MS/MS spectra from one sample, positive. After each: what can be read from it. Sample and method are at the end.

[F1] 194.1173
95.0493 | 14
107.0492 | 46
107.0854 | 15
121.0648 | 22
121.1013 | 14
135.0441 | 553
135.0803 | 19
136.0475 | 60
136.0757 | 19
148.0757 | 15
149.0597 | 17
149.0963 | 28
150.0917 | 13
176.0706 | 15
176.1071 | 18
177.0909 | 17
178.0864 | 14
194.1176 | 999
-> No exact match. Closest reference: Dimoxamine, CCC(N)Cc1cc(OC)c(C)cc1OC ([M+H]+ 224.1645), shifted by -30.0470 (-C2H6). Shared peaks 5, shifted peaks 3. Formula C11H15NO2, [M+H]+. The link is tentative. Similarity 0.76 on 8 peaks. Elutes at 3.6 min.
Annotated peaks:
194.1176 C11H16NO2+ (precursor)
177.0909 C11H13O2+ loss of NH3
135.0803 C9H11O+ loss of C2H5NO
135.0441 C8H7O2+ loss of C3H9N
107.0854 C8H11+ loss of C3H5NO2
107.0492 C7H7O+ loss of C4H9NO

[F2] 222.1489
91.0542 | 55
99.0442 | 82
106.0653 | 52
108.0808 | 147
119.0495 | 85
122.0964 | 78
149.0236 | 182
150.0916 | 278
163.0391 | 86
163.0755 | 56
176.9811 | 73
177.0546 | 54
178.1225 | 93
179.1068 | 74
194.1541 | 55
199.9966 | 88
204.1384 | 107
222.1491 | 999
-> The ion is C13H20NO2+. Elutes at 3.6 min.
Annotated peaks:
222.1491 C13H20NO2+ (precursor)
204.1384 C13H18NO+ loss of H2O
194.1541 C12H20NO+ loss of CO
179.1068 C11H15O2+ loss of C2H5N
178.1225 C11H16NO+ loss of C2H4O
163.0755 C10H11O2+ loss of C3H9N
150.0916 C9H12NO+ loss of C4H8O
122.0964 C8H12N+
119.0495 C8H7O+
108.0808 C7H10N+
106.0653 C7H8N+
99.0442 C5H7O2+
91.0542 C7H7+

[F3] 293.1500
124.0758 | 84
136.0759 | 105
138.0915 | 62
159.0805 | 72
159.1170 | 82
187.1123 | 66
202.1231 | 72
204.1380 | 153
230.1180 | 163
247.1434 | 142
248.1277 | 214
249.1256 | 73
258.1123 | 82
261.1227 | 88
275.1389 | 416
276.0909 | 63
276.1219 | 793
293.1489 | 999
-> The ion is C15H21N2O4+. Elutes at 3.6 min.
Annotated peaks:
293.1489 C15H21N2O4+ (precursor)
276.1219 C15H18NO4+ loss of NH3
275.1389 C15H19N2O3+ loss of H2O
261.1227 C14H17N2O3+ loss of CH4O
258.1123 C15H16NO3+ loss of H2O + NH3
248.1277 C14H18NO3+ loss of CH3NO
247.1434 C14H19N2O2+ loss of CH2O2
230.1180 C14H16NO2+ loss of CH5NO2
204.1380 C13H18NO+ loss of C2H3NO3
202.1231 C13H16NO+ loss of C2H5NO3
187.1123 C13H15O+
159.1170 C12H15+
159.0805 C11H11O+
138.0915 C8H12NO+
136.0759 C8H10NO+
124.0758 C7H10NO+

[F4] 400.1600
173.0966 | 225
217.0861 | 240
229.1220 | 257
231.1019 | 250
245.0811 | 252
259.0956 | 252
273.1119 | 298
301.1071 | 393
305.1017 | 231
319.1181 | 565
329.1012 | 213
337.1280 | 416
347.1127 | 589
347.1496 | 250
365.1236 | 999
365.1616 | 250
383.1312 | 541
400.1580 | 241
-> Ion C18H26NO9+, likely [M+NH4]+ of C18H22O9; structure open. Elutes at 3.8 min.
Annotated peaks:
400.1580 C18H26NO9+ (precursor)
383.1312 C18H23O9+ loss of NH3
365.1236 C18H21O8+ loss of H2O + NH3
347.1127 C18H19O7+ loss of 2 H2O + NH3
337.1280 C17H21O7+ loss of CH5NO2
329.1012 C18H17O6+ loss of H9NO3
319.1181 C17H19O6+ loss of CH7NO3
305.1017 C16H17O6+ loss of C2H9NO3
301.1071 C17H17O5+ loss of CH9NO4
273.1119 C16H17O4+
259.0956 C15H15O4+
231.1019 C14H15O3+
229.1220 C15H17O2+
217.0861 C13H13O3+
173.0966 C12H13O+

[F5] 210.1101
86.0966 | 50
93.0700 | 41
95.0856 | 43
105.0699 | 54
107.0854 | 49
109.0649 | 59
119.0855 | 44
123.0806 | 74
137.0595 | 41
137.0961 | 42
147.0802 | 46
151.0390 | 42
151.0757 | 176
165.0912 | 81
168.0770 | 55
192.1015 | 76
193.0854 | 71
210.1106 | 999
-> The ion is C9H17NNaO3+. Another ion of the same compound would help confirm this. Elutes at 4.0 min.
Annotated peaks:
210.1106 C9H17NNaO3+ (precursor)
151.0757 C9H11O2+ loss of H6NNaO
137.0961 C9H13O+ loss of H4NNaO2
137.0595 C8H9O2+ loss of CH8NNaO
123.0806 C8H11O+ loss of CH6NNaO2
119.0855 C9H11+ loss of H6NNaO3
109.0649 C7H9O+
107.0854 C8H11+
105.0699 C8H9+
95.0856 C7H11+
93.0700 C7H9+
86.0966 C5H12N+

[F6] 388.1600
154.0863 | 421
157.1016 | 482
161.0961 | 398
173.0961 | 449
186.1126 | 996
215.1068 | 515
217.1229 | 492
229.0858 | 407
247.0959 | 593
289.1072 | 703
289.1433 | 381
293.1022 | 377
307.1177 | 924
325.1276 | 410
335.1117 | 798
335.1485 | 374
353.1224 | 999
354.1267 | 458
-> The ion is C17H26NO9+. Elutes at 4.1 min.
Annotated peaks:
353.1224 C17H21O8+ loss of H2O + NH3
335.1117 C17H19O7+ loss of 2 H2O + NH3
325.1276 C16H21O7+ loss of CH5NO2
307.1177 C16H19O6+ loss of CH7NO3
293.1022 C15H17O6+ loss of C2H9NO3
289.1072 C16H17O5+ loss of CH9NO4
247.0959 C14H15O4+
229.0858 C14H13O3+
217.1229 C14H17O2+
215.1068 C14H15O2+
186.1126 C9H16NO3+
173.0961 C12H13O+
161.0961 C11H13O+
157.1016 C12H13+
154.0863 C8H12NO2+

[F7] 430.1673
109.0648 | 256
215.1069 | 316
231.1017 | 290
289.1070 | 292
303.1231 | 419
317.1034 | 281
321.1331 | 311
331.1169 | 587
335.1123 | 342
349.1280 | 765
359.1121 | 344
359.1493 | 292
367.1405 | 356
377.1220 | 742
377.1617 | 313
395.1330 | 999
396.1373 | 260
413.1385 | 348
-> Ion C19H28NO10+, likely [M+NH4]+ of C19H24O10; structure open. Elutes at 4.1 min.
Annotated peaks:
395.1330 C19H23O9+ loss of H2O + NH3
377.1220 C19H21O8+ loss of 2 H2O + NH3
367.1405 C18H23O8+ loss of CH5NO2
359.1121 C19H19O7+ loss of H9NO3
349.1280 C18H21O7+ loss of CH7NO3
335.1123 C17H19O7+ loss of C2H9NO3
331.1169 C18H19O6+ loss of CH9NO4
321.1331 C17H21O6+
317.1034 C17H17O6+
303.1231 C17H19O5+
289.1070 C16H17O5+
231.1017 C14H15O3+
215.1069 C14H15O2+
109.0648 C7H9O+

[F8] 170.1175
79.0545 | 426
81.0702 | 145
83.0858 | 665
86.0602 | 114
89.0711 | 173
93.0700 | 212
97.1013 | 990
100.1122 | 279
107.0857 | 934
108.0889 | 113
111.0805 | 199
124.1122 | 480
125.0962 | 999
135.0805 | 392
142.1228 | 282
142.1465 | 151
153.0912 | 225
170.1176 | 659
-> The ion is C9H16NO2+. Elutes at 4.1 min.
Annotated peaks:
170.1176 C9H16NO2+ (precursor)
153.0912 C9H13O2+ loss of NH3
142.1228 C8H16NO+ loss of CO
135.0805 C9H11O+ loss of H2O + NH3
125.0962 C8H13O+ loss of CH3NO
124.1122 C8H14N+ loss of CH2O2
111.0805 C7H11O+ loss of C2H5NO
107.0857 C8H11+ loss of CH5NO2
100.1122 C6H14N+ loss of C3H2O2
97.1013 C7H13+ loss of C2H3NO2
93.0700 C7H9+ loss of C2H7NO2
86.0602 C4H8NO+ loss of C5H8O
83.0858 C6H11+ loss of C3H5NO2
81.0702 C6H9+ loss of C3H7NO2
79.0545 C6H7+ loss of C3H9NO2

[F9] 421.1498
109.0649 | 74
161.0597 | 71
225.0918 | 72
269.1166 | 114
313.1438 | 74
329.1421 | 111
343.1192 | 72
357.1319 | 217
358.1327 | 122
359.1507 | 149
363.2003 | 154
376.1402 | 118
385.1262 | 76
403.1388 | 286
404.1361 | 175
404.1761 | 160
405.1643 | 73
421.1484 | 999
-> The ion is C21H25O9+. Elutes at 4.1 min.
Annotated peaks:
421.1484 C21H25O9+ (precursor)
403.1388 C21H23O8+ loss of H2O
385.1262 C21H21O7+ loss of 2 H2O
359.1507 C20H23O6+ loss of CH2O3
357.1319 C20H21O6+ loss of CH2O2 + H2O
343.1192 C19H19O6+ loss of C2H6O3
313.1438 C19H21O4+
269.1166 C17H17O3+
225.0918 C15H13O2+
161.0597 C10H9O2+
109.0649 C7H9O+

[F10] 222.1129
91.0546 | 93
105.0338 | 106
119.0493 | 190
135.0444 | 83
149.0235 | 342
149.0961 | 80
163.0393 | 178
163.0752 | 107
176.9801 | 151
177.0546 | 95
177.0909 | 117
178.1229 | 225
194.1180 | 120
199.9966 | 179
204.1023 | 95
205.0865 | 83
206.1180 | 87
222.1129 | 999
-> The ion is C12H16NO3+. Elutes at 4.2 min.
Annotated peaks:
222.1129 C12H16NO3+ (precursor)
205.0865 C12H13O3+ loss of NH3
204.1023 C12H14NO2+ loss of H2O
194.1180 C11H16NO2+ loss of CO
178.1229 C11H16NO+ loss of CO2
177.0909 C11H13O2+ loss of CH3NO
177.0546 C10H9O3+ loss of C2H7N
163.0752 C10H11O2+ loss of C2H5NO
163.0393 C9H7O3+ loss of C3H9N
149.0961 C10H13O+ loss of C2H3NO2
149.0235 C8H5O3+ loss of C4H11N
135.0444 C8H7O2+ loss of C4H9NO
119.0493 C8H7O+
105.0338 C7H5O+
91.0546 C7H7+

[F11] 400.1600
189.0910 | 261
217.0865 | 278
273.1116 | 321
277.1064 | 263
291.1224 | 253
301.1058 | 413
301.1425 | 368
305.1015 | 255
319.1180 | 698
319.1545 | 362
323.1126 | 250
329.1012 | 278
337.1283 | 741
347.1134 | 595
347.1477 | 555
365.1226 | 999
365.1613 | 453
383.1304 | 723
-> Ion C18H26NO9+, likely [M+NH4]+ of C18H22O9; structure open. Elutes at 4.2 min.
Annotated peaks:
365.1226 C18H21O8+ loss of H2O + NH3
347.1134 C18H19O7+ loss of 2 H2O + NH3
337.1283 C17H21O7+ loss of CH5NO2
329.1012 C18H17O6+ loss of H9NO3
323.1126 C16H19O7+ loss of C2H7NO2
319.1180 C17H19O6+ loss of CH7NO3
305.1015 C16H17O6+ loss of C2H9NO3
301.1058 C17H17O5+ loss of CH9NO4
291.1224 C16H19O5+
277.1064 C15H17O5+
273.1116 C16H17O4+
217.0865 C13H13O3+
189.0910 C12H13O2+

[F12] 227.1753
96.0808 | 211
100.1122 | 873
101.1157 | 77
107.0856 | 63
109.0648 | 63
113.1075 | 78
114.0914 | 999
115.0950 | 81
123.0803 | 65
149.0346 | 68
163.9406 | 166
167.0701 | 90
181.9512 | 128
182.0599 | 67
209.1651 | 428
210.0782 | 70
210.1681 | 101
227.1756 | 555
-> The ion is C12H23N2O2+. Elutes at 4.3 min.
Annotated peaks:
227.1756 C12H23N2O2+ (precursor)
209.1651 C12H21N2O+ loss of H2O
123.0803 C8H11O+
114.0914 C6H12NO+
113.1075 C6H13N2+
109.0648 C7H9O+
107.0856 C8H11+
100.1122 C6H14N+
96.0808 C6H10N+

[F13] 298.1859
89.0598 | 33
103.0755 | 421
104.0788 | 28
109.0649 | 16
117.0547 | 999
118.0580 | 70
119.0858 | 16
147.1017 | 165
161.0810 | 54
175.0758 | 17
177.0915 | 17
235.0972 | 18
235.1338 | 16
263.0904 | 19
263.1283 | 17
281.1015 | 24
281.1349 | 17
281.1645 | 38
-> Ion C12H28NO7+, likely [M+NH4]+ of C12H24O7; structure open. Likely class: Carboxylic acids and derivatives. Elutes at 4.3 min.
Annotated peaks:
161.0810 C7H13O4+
147.1017 C7H15O3+
117.0547 C5H9O3+
103.0755 C5H11O2+
Structure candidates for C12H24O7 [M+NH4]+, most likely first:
COCCOCCOCCOCCOCC(=O)OC, p=43%
COCCOCCOCCOCCOC(=O)COC, p=25%
other, p=32%

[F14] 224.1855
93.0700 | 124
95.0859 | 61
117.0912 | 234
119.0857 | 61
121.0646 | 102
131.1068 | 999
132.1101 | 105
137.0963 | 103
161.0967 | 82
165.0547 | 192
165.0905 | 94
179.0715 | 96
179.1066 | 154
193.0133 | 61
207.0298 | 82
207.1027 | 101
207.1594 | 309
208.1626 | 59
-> Ion C10H26NO4+, likely [M+NH4]+ of C10H22O4; structure open. Likely class: Organooxygen compounds. Elutes at 4.4 min.
Annotated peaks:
207.1594 C10H23O4+ loss of NH3
131.1068 C7H15O2+ loss of C3H11NO2
119.0857 C9H11+
117.0912 C6H13O2+
95.0859 C7H11+
93.0700 C7H9+

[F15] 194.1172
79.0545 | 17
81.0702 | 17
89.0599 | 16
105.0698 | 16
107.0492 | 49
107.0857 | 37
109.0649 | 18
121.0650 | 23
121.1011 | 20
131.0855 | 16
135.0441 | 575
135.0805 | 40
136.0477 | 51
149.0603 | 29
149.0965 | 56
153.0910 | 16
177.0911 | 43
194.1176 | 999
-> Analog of Dimoxamine (CCC(N)Cc1cc(OC)c(C)cc1OC); mass difference -30.0470, -C2H6. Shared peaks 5, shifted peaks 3. That gives C11H15NO2 ([M+H]+). The scaffold is a hypothesis. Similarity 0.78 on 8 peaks. Elutes at 4.5 min.
Annotated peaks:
194.1176 C11H16NO2+ (precursor)
177.0911 C11H13O2+ loss of NH3
153.0910 C9H13O2+ loss of C2H3N
135.0805 C9H11O+ loss of C2H5NO
135.0441 C8H7O2+ loss of C3H9N
107.0857 C8H11+ loss of C3H5NO2
107.0492 C7H7O+ loss of C4H9NO
105.0698 C8H9+ loss of C3H7NO2
79.0545 C6H7+

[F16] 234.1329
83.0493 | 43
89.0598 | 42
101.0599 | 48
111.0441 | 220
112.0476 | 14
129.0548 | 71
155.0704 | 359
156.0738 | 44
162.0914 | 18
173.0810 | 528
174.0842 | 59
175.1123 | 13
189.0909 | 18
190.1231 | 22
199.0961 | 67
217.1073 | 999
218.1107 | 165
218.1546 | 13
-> The ion is C10H20NO5+. Elutes at 4.6 min.
Annotated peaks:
217.1073 C10H17O5+ loss of NH3
199.0961 C10H15O4+ loss of H2O + NH3
173.0810 C8H13O4+ loss of C2H7NO
155.0704 C8H11O3+ loss of C2H9NO2
129.0548 C6H9O3+
111.0441 C6H7O2+
101.0599 C5H9O2+
89.0598 C4H9O2+
83.0493 C5H7O+

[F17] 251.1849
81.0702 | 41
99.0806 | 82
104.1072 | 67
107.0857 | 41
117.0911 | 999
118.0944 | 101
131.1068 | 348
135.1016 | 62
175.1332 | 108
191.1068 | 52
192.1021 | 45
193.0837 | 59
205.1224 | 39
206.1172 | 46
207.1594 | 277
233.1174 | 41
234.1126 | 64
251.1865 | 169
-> Ion C12H27O5+, likely [M+H]+ of C12H26O5; structure open. Likely class: Organooxygen compounds. Elutes at 4.7 min.
Annotated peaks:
251.1865 C12H27O5+ (precursor)
207.1594 C10H23O4+ loss of C2H4O
175.1332 C9H19O3+ loss of C3H8O2
135.1016 C6H15O3+
131.1068 C7H15O2+
117.0911 C6H13O2+
107.0857 C8H11+
99.0806 C6H11O+
81.0702 C6H9+
Structure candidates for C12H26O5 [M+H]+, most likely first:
Tetrapropylene glycol, CC(O)COC(C)COC(C)COC(C)CO, p=15%
3-[3-[3-(3-hydroxypropoxy)propoxy]propoxy]propan-1-ol, OCCCOCCCOCCCOCCCO, p=7%
CC(O)COC(C)COCC(C)OCC(C)O, p=6%
CC(O)COCC(C)OC(C)COCC(C)O, p=4%
other, p=68%

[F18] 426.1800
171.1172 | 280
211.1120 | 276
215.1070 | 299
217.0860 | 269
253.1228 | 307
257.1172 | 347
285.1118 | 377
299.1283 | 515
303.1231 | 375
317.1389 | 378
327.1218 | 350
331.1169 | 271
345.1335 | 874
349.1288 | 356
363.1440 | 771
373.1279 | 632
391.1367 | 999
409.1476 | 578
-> No confident match or formula. Elutes at 4.7 min.

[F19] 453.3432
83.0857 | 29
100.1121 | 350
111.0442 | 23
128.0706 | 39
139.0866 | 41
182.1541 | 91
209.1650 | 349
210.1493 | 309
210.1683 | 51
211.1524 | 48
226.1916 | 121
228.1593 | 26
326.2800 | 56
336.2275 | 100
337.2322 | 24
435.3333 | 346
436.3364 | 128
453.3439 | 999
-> The ion is C24H45N4O4+. Likely class: Lactams. Elutes at 4.7 min.
Annotated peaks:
453.3439 C24H45N4O4+ (precursor)
435.3333 C24H43N4O3+ loss of H2O
336.2275 C18H30N3O3+
326.2800 C18H36N3O2+
228.1593 C12H22NO3+
226.1916 C12H24N3O+
210.1493 C12H20NO2+
209.1650 C12H21N2O+
182.1541 C11H20NO+
139.0866 C7H11N2O+
128.0706 C6H10NO2+
111.0442 C6H7O2+
100.1121 C6H14N+
83.0857 C6H11+

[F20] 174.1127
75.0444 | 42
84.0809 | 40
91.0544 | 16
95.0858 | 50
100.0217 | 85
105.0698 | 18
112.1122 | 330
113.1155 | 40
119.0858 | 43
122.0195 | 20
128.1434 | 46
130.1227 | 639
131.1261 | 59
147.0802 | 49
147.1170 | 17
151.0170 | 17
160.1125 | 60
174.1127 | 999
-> The ion is C8H16NO3+. Possibly formed in the source. Elutes at 4.7 min.
Annotated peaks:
174.1127 C8H16NO3+ (precursor)
130.1227 C7H16NO+ loss of CO2
112.1122 C7H14N+ loss of CH2O3
95.0858 C7H11+ loss of CH5NO3
84.0809 C5H10N+ loss of C3H6O3
75.0444 C3H7O2+ loss of C5H9NO

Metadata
Source given for the study: environmental samples
Acquired on: Q Exactive
Preparation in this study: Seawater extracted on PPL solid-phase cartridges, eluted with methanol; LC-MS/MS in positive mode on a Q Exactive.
Extract: PPL solid-phase extraction
Method: positive mode
Material: seawater dissolved organic matter
Title: Marine DOM Hawaii K-Bay Survey
